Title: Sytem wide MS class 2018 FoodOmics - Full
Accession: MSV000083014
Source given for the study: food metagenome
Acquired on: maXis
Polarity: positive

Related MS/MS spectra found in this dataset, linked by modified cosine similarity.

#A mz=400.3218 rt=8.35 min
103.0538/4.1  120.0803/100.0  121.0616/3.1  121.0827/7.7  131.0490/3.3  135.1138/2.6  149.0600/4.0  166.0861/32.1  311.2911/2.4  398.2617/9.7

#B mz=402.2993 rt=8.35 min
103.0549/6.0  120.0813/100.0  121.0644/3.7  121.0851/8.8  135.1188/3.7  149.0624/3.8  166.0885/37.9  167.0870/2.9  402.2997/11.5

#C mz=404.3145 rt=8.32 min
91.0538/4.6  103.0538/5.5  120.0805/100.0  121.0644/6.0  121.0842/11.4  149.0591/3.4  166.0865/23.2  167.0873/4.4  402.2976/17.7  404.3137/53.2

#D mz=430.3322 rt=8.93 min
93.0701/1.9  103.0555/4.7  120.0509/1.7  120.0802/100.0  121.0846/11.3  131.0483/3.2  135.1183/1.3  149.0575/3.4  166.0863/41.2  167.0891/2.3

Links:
D = B +C2H4 (28.0329)
B = A +O -CH2 (1.9775)
C = B +H2 (2.0152)

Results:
B: Lipid FA 16:1 amide of phenylalanine (C25H39NO3, [M+H]+), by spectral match. Class: N-acyl amide.
D: Likely formula C27H43NO3 ([M+H]+, ion C27H44NO3+). Class: Carboxylic acids and derivatives.
A: Ion formula C26H42NO2+; adduct and structure open. Class: Carboxylic acids and derivatives.
C: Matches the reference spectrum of Phe-C16:0. Formula C25H41NO3, ion [M+H]+, structure CCCCCCCCCCCCCCCC(=O)NC(Cc1ccccc1)C(=O)O. The spectrum does not place double bonds or branches.
